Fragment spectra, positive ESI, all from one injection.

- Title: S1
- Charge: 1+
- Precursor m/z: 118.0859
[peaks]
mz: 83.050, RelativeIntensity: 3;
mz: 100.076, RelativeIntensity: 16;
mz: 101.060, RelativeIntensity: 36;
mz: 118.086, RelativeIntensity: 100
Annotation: Fragment formulas: 101.060 C5H9O2+, 100.076 C5H10NO+. Composition C5H12NO2+; not identified further. Estimated probability 1.00. RT = 19 s

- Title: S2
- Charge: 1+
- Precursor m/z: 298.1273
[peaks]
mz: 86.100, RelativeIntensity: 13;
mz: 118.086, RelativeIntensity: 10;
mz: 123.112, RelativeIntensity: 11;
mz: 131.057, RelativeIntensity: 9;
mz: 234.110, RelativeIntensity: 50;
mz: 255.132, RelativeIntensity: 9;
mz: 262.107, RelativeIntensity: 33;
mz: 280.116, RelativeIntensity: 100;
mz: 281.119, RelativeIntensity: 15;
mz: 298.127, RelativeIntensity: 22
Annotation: Assigned ions: 280.116 C14H18NO5+, 262.107 C14H16NO4+, 234.110 C13H16NO3+, 118.086 C5H12NO2+. Ion C14H20NO6+, likely [M+H]+ of C14H19NO6; structure open. Estimated probability 0.79. RT = 99 s

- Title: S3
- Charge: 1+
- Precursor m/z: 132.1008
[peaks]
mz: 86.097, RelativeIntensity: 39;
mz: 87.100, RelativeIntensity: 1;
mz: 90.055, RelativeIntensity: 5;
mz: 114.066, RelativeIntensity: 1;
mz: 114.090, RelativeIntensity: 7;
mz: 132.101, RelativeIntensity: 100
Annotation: Fragments: 114.090 C6H12NO+, 86.097 C5H12N+. Ion C6H14NO2+, likely [M+H]+ of C6H13NO2; structure open. Estimated probability 0.95. RT = 17 s.
Structure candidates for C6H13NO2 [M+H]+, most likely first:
  Leucine, CC(C)CC(N)C(=O)O: 0.27
  Isoleucine, CCC(C)C(N)C(=O)O: 0.06
  other: 0.67

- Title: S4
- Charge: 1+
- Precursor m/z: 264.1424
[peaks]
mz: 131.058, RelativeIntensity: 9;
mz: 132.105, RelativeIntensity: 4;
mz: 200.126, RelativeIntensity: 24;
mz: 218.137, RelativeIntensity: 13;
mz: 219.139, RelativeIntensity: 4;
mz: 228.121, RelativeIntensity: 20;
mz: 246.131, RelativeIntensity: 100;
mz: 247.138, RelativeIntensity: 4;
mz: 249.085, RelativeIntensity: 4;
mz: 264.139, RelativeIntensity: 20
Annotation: Fragments: 246.131 C11H20NO5+, 200.126 C10H18NO3+. Ion C11H22NO6+, likely [M+H]+ of C11H21NO6; structure open. Estimated probability 0.96. RT = 57 s.
Structure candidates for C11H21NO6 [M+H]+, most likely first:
  CC(C)CC(NCC(=O)C(O)C(O)CO)C(=O)O: 0.19
  CC(C)CC(NCC1(O)OCC(O)C1O)C(=O)O (in silico): 0.11
  CCC(C)C(NCC(=O)C(O)C(O)CO)C(=O)O: 0.04
  other: 0.66

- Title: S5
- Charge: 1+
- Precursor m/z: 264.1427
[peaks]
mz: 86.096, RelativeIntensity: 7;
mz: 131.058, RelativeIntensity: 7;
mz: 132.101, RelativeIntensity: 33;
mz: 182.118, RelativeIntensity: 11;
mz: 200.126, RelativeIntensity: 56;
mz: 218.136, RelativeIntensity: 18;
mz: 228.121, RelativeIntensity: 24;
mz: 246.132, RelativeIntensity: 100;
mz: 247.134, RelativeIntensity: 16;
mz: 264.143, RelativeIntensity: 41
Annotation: Fragments: 246.132 C11H20NO5+, 200.126 C10H18NO3+. Ion C11H22NO6+, likely [M+H]+ of C11H21NO6; structure open. Estimated probability 0.96. RT = 22 s.
Structure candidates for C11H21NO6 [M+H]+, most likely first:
  CC(C)CC(NCC(=O)C(O)C(O)CO)C(=O)O: 0.19
  CC(C)CC(NCC1(O)OCC(O)C1O)C(=O)O (in silico): 0.11
  CCC(C)C(NCC(=O)C(O)C(O)CO)C(=O)O: 0.04
  other: 0.66

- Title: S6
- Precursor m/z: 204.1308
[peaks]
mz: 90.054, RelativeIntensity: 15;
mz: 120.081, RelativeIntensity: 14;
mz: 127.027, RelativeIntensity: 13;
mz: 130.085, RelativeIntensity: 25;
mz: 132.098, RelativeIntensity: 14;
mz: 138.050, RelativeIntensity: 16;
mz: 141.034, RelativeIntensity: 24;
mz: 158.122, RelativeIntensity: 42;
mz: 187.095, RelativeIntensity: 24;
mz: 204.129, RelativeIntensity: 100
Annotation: Unknown. RT = 39 s

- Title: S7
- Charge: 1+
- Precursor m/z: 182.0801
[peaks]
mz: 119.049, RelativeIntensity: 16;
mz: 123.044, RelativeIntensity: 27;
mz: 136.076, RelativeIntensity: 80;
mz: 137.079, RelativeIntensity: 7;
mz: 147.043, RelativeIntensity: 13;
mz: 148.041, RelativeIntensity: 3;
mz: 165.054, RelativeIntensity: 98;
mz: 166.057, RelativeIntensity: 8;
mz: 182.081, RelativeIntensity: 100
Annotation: C9H11NO3, seen as [M+H]+. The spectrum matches Tyrosine, NC(Cc1ccc(O)cc1)C(=O)O (MSI level 2). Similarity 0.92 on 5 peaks. RT = 20 s

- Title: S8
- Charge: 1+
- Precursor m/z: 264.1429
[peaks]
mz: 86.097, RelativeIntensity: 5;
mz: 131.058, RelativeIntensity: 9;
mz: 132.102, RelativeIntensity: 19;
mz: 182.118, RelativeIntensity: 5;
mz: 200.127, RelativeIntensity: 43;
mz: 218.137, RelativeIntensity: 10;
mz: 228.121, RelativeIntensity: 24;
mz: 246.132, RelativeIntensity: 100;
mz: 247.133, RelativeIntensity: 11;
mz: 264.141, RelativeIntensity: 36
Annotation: Assigned ions: 246.132 C11H20NO5+, 200.127 C10H18NO3+. Ion C11H22NO6+, likely [M+H]+ of C11H21NO6; structure open. Estimated probability 0.97. RT = 22 s.
Structure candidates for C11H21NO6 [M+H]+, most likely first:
  CC(C)CC(NCC(=O)C(O)C(O)CO)C(=O)O: 0.19
  CC(C)CC(NCC1(O)OCC(O)C1O)C(=O)O (in silico): 0.11
  CCC(C)C(NCC(=O)C(O)C(O)CO)C(=O)O: 0.04
  other: 0.66

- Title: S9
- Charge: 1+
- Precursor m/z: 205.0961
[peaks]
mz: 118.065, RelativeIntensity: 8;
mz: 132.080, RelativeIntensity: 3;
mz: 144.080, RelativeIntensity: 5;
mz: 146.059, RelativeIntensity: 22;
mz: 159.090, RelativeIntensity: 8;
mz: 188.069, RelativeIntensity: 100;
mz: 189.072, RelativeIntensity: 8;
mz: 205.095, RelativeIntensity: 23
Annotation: Neutral losses: H3N (ammonia) to 188.069, CH2O2 (formic acid (or H2O + CO)) to 159.090. Characteristic ions: 159.090 tryptophan immonium. [M+H]+, C11H12N2O2, NC(Cc1c[nH]c2ccccc12)C(=O)O, Tryptophan [level 2] The spectrum does not separate it from O=C(O)CNCc1c[nH]c2ccccc12. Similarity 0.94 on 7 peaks. RT = 111 s

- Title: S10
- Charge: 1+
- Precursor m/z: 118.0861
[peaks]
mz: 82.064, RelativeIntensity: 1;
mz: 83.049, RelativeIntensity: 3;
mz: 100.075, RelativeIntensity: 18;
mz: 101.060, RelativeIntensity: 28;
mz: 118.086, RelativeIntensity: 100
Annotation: Fragment formulas: 101.060 C5H9O2+, 100.075 C5H10NO+, 83.049 C5H7O+. Composition C5H12NO2+; not identified further. Estimated probability 1.00. RT = 20 s

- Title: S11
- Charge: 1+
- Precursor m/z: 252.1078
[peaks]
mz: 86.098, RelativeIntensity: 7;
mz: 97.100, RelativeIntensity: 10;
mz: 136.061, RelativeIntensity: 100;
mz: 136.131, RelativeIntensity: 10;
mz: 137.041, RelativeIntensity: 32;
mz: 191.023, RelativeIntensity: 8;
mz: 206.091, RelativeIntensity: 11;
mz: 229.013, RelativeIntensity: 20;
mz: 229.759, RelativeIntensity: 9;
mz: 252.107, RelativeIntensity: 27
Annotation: Fragments: 136.061 C5H6N5+, 97.100 C7H13+. Ion C10H14N5O3+, likely [M+H]+ of C10H13N5O3; structure open. Class: Imidazopyrimidines. Estimated probability 0.90. RT = 47 s.
Structure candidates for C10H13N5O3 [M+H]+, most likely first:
  cordycepin, Nc1ncnc2c1ncn2C1OC(CO)CC1O: 0.08
  5'-deoxyadenosine, CC1OC(n2cnc3c(N)ncnc32)C(O)C1O: 0.05
  Oxetanocin A, Nc1ncnc2c1ncn2C1OC(CO)C1CO: 0.05
  Deoxyadenosine, Nc1ncnc2c1ncn2C1CC(O)C(CO)O1: 0.03
  other: 0.79

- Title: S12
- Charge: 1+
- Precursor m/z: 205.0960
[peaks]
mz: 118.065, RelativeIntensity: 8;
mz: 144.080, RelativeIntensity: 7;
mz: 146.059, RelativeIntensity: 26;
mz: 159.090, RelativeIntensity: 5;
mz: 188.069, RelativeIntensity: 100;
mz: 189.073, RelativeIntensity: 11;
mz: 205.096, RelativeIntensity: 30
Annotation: Losses: H3N (ammonia) to 188.069. Neutral formula C11H12N2O2 ([M+H]+); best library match Tryptophan, SMILES NC(Cc1c[nH]c2ccccc12)C(=O)O. Could also be O=C(O)CNCc1c[nH]c2ccccc12. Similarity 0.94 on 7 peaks. RT = 109 s

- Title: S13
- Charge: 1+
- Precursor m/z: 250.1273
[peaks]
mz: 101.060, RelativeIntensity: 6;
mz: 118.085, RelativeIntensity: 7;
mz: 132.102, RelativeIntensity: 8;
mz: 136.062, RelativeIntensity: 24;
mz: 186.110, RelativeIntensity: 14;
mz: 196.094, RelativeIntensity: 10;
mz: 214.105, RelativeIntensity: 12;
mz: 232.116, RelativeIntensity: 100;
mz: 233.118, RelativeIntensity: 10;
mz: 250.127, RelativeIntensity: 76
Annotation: Main product ions: 232.116 C10H18NO5+, 214.105 C10H16NO4+, 186.110 C9H16NO3+, 132.102 C6H14NO2+, 118.085 C5H12NO2+, 101.060 C5H9O2+. Ion C10H20NO6+, likely [M+H]+ of C10H19NO6; structure open. Estimated probability 0.96. RT = 20 s.
Structure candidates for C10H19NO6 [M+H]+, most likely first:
  O=C(O)CCCCNCC(=O)C(O)C(O)CO (in silico): 0.13
  O=C(O)CCCCNCC1(O)OCC(O)C1O: 0.05
  other: 0.82

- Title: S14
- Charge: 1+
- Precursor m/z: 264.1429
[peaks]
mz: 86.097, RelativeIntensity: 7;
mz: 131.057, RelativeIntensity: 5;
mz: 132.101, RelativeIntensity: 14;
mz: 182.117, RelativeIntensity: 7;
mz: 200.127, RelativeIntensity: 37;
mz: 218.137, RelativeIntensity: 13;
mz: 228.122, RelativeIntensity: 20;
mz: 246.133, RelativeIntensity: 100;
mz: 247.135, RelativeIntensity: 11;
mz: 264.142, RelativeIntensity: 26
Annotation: Fragments: 246.133 C11H20NO5+, 228.122 C11H18NO4+, 218.137 C10H20NO4+, 200.127 C10H18NO3+, 182.117 C10H16NO2+, 132.101 C6H14NO2+. Ion C11H22NO6+, likely [M+H]+ of C11H21NO6; structure open. Class: Carboxylic acids and derivatives. Estimated probability 0.97. RT = 21 s.
Structure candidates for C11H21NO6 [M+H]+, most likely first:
  CC(C)CC(NCC(=O)C(O)C(O)CO)C(=O)O: 0.19
  CC(C)CC(NCC1(O)OCC(O)C1O)C(=O)O (in silico): 0.11
  CCC(C)C(NCC(=O)C(O)C(O)CO)C(=O)O: 0.04
  other: 0.66

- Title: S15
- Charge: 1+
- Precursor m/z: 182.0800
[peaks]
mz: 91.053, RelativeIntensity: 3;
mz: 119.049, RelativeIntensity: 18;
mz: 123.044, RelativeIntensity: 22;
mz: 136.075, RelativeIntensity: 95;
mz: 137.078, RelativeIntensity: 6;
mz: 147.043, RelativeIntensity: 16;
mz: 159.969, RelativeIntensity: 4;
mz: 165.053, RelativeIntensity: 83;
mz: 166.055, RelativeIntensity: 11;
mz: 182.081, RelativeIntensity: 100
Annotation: Losses: H3N (ammonia) to 165.053, CH2O2 (formic acid (or H2O + CO)) to 136.075. Characteristic ions: 136.075 tyrosine immonium. Neutral formula C9H11NO3 ([M+H]+); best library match Tyrosine, SMILES NC(Cc1ccc(O)cc1)C(=O)O. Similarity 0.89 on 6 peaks. RT = 21 s

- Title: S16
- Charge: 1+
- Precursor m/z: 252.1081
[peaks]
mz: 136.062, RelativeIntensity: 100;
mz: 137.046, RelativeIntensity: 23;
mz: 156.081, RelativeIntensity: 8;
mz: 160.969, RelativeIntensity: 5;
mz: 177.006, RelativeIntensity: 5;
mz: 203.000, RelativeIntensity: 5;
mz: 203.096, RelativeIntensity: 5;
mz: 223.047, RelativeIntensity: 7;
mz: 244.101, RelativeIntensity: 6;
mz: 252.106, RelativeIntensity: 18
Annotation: Main product ions: 137.046 C5H5N4O+, 136.062 C5H6N5+. Ion C10H14N5O3+, likely [M+H]+ of C10H13N5O3; structure open. Estimated probability 0.90. RT = 54 s.
Structure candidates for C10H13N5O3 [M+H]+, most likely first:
  cordycepin, Nc1ncnc2c1ncn2C1OC(CO)CC1O: 0.10
  Deoxyadenosine, Nc1ncnc2c1ncn2C1CC(O)C(CO)O1: 0.03
  5'-deoxyadenosine, CC1OC(n2cnc3c(N)ncnc32)C(O)C1O: 0.03
  other: 0.84

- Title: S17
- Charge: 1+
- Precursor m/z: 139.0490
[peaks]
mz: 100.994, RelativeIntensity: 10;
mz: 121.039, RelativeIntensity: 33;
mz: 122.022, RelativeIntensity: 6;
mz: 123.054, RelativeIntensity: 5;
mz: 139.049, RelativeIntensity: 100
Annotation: Assigned ions: 122.022 C6H4NO2+, 121.039 C6H5N2O+. Ion C6H7N2O2+, likely [M+H]+ of C6H6N2O2; structure open. Estimated probability 0.95. RT = 25 s.
Structure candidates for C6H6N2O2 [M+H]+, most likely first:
  6-aminonicotinic acid, Nc1ccc(C(=O)O)cn1: 0.34
  Nicoxamat, O=C(NO)c1cccnc1: 0.13
  N=c1c(=N)c(=CO)c1=CO: 0.10
  other: 0.43

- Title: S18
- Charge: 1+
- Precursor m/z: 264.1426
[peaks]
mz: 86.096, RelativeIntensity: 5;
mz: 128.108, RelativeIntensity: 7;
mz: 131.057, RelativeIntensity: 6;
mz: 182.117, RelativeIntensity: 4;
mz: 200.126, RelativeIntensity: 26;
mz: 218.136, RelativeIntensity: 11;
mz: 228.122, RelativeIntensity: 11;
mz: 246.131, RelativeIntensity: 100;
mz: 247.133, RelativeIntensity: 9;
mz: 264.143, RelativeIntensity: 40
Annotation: Assigned ions: 246.131 C11H20NO5+, 228.122 C11H18NO4+, 218.136 C10H20NO4+, 200.126 C10H18NO3+, 86.096 C5H12N+. Ion C11H22NO6+, likely [M+H]+ of C11H21NO6; structure open. Class: Carboxylic acids and derivatives. Estimated probability 0.98. RT = 54 s.
Structure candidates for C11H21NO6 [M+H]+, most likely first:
  CC(C)CC(NCC(=O)C(O)C(O)CO)C(=O)O: 0.19
  CC(C)CC(NCC1(O)OCC(O)C1O)C(=O)O (in silico): 0.11
  CCC(C)C(NCC(=O)C(O)C(O)CO)C(=O)O: 0.04
  other: 0.66

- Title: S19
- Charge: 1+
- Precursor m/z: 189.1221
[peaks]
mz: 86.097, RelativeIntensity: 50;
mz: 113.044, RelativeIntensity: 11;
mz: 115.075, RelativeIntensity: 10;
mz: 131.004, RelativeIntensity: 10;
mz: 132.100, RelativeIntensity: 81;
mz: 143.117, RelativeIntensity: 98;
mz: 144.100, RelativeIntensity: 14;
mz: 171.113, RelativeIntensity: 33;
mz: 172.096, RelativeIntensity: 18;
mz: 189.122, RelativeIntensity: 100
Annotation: Peaks explained: 143.117 C7H15N2O+, 132.100 C6H14NO2+. Composition C8H17N2O3+; not identified further. Estimated probability 1.00. RT = 89 s

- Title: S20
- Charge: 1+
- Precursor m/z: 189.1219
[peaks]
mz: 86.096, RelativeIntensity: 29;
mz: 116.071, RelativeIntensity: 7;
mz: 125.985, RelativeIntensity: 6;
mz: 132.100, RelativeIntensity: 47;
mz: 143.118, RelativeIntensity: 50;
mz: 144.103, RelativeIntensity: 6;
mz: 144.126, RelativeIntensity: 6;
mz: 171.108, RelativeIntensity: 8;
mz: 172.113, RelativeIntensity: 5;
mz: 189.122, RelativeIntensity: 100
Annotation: Ion C8H17N2O3+, likely [M+H]+ of C8H16N2O3; structure open. Estimated probability 0.94. RT = 88 s.
Structure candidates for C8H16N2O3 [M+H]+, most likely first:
  Gly-Ile, CCC(C)C(NC(=O)CN)C(=O)O: 0.17
  other: 0.83

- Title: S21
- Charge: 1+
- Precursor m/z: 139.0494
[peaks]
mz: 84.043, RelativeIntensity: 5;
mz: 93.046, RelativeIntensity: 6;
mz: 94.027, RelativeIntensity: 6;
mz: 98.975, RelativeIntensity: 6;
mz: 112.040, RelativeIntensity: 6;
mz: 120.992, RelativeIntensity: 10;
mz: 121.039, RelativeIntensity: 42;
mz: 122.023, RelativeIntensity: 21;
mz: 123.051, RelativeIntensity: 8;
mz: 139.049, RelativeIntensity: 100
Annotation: Fragments: 122.023 C6H4NO2+, 121.039 C6H5N2O+, 112.040 C5H6NO2+, 94.027 C5H4NO+, 84.043 C4H6NO+. Ion C6H7N2O2+, likely [M+H]+ of C6H6N2O2; structure open. Estimated probability 0.99. RT = 27 s.
Structure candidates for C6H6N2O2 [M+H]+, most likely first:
  6-aminonicotinic acid, Nc1ccc(C(=O)O)cn1: 0.33
  Urocanic acid, O=C(O)C=Cc1cnc[nH]1: 0.03
  2-aminonicotinic acid, Nc1ncccc1C(=O)O: 0.03
  other: 0.61

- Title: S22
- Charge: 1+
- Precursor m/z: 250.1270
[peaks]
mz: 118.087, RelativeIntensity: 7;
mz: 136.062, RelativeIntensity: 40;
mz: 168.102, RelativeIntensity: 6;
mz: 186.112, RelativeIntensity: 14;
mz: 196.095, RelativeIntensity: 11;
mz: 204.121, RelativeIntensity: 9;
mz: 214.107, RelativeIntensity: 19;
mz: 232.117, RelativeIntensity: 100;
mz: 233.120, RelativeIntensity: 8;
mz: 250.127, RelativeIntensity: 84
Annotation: Peaks explained: 232.117 C10H18NO5+, 214.107 C10H16NO4+, 196.095 C10H14NO3+, 186.112 C9H16NO3+. Ion C10H20NO6+, likely [M+H]+ of C10H19NO6; structure open. Estimated probability 0.91. RT = 21 s.
Structure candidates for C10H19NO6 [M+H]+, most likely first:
  CC(C)C(NCC(=O)C(O)C(O)CO)C(=O)O: 0.23
  O=C(O)C1CCCN1CC(O)C(O)C(O)CO: 0.09
  Conagenin, CC(O)C(C)C(O)C(=O)NC(C)(CO)C(=O)O: 0.04
  other: 0.64

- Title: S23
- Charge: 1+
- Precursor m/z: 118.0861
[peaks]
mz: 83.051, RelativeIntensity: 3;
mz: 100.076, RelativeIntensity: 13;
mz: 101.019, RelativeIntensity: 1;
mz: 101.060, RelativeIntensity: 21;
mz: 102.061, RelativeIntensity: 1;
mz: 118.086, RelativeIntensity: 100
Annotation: Fragments: 101.060 C5H9O2+, 100.076 C5H10NO+. Composition C5H12NO2+; not identified further. Estimated probability 1.00. RT = 21 s

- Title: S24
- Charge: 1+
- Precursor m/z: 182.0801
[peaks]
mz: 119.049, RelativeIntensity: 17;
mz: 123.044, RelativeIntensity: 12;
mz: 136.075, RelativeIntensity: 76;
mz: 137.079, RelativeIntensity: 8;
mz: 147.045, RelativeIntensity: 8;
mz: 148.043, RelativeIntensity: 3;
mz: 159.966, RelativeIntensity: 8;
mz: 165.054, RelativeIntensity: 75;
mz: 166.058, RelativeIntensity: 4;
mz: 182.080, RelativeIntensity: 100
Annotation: Fragments: 165.054 C9H9O3+, 136.075 C8H10NO+. Neutral formula C9H11NO3 ([M+H]+); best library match Tyrosine, SMILES NC(Cc1ccc(O)cc1)C(=O)O. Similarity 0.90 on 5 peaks. RT = 22 s

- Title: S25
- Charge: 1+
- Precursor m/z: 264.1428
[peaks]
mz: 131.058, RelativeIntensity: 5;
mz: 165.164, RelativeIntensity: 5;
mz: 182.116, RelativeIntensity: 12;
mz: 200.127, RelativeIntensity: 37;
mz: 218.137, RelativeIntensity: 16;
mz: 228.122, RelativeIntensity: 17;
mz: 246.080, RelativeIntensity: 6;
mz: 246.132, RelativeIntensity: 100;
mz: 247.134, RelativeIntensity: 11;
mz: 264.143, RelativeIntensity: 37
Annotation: Peaks explained: 246.132 C11H20NO5+, 228.122 C11H18NO4+, 218.137 C10H20NO4+, 200.127 C10H18NO3+, 182.116 C10H16NO2+. Ion C11H22NO6+, likely [M+H]+ of C11H21NO6; structure open. Estimated probability 0.96. RT = 55 s.
Structure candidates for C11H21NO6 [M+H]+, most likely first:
  CC(C)CC(NCC(=O)C(O)C(O)CO)C(=O)O: 0.19
  CC(C)CC(NCC1(O)OCC(O)C1O)C(=O)O (in silico): 0.11
  CCC(C)C(NCC(=O)C(O)C(O)CO)C(=O)O: 0.04
  other: 0.66

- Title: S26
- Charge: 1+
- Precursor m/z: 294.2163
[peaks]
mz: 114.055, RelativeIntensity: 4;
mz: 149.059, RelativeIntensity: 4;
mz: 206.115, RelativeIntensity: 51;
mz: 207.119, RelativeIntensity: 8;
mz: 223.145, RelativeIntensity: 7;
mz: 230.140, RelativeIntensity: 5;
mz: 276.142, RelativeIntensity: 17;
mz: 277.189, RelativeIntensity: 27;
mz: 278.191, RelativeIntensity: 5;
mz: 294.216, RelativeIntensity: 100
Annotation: Fragment formulas: 277.189 C16H25N2O2+, 223.145 C12H19N2O2+, 206.115 C12H16NO2+, 149.059 C9H9O2+. Ion C16H28N3O2+, likely [M+H]+ of C16H27N3O2; structure open. Estimated probability 0.90. RT = 65 s

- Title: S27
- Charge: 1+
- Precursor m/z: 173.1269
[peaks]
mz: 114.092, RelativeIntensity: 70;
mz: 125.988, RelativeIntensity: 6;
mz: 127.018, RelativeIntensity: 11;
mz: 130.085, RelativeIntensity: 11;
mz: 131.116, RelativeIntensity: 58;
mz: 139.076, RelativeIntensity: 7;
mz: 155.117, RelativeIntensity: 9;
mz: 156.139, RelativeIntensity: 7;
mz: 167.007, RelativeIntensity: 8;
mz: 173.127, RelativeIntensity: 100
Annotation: Main product ions: 131.116 C6H15N2O+, 114.092 C6H12NO+. Ion C8H17N2O2+, likely [M+H]+ of C8H16N2O2; structure open. Estimated probability 0.92. RT = 100 s

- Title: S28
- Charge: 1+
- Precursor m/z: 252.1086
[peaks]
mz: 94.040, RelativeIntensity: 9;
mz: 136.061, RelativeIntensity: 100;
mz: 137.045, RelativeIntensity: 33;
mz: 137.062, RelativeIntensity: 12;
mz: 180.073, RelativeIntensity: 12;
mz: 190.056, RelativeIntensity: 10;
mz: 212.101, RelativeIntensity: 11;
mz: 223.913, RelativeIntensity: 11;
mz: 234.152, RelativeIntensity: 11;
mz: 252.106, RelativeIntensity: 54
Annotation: Fragment formulas: 212.101 C9H14N3O3+, 137.045 C5H5N4O+, 136.061 C5H6N5+, 94.040 C4H4N3+. Ion C10H14N5O3+, likely [M+H]+ of C10H13N5O3; structure open. Estimated probability 0.93. RT = 51 s.
Structure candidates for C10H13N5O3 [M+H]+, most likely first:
  cordycepin, Nc1ncnc2c1ncn2C1OC(CO)CC1O: 0.07
  5'-deoxyadenosine, CC1OC(n2cnc3c(N)ncnc32)C(O)C1O: 0.06
  Oxetanocin A, Nc1ncnc2c1ncn2C1OC(CO)C1CO: 0.05
  other: 0.82

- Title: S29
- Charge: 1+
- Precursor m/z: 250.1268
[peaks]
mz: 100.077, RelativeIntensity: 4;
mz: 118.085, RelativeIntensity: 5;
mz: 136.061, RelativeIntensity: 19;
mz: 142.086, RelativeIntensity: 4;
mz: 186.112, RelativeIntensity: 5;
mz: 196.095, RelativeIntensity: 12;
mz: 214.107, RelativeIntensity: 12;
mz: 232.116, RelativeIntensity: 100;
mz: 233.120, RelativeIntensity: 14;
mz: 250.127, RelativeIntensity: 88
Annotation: Fragment formulas: 232.116 C10H18NO5+, 214.107 C10H16NO4+. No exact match. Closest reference: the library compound, CC(CO)NC(C=O)C(O)C(O)C(O)CO ([M+H]+ 238.1285), shifted by +12.0000 (+C). That gives C10H19NO6 ([M+H]+). Treat the relationship as a lead only. RT = 19 s

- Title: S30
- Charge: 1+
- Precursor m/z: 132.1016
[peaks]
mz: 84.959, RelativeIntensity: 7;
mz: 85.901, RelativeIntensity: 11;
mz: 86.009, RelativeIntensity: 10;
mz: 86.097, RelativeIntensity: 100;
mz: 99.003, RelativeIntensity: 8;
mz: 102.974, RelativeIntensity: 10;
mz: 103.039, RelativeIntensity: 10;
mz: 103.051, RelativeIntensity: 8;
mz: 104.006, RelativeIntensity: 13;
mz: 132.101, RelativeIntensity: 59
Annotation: Ion C6H14NO2+, likely [M+H]+ of C6H13NO2; structure open. Estimated probability 0.99. RT = 68 s.
Structure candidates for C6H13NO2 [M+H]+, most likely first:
  Isoleucine, CCC(C)C(N)C(=O)O: 0.21
  Leucine, CC(C)CC(N)C(=O)O: 0.05
  other: 0.74

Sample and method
Species: Mus musculus
MS platform: maXis
Time: 2 months
Method: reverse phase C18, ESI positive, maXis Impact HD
Health: no IgA
Extract: ethanol-water (9:1)
Antibiotics: none
Treatment: normal chow diet
Genotype: Iga knockout
Material: feces
Strain: C57Bl/6
Dataset: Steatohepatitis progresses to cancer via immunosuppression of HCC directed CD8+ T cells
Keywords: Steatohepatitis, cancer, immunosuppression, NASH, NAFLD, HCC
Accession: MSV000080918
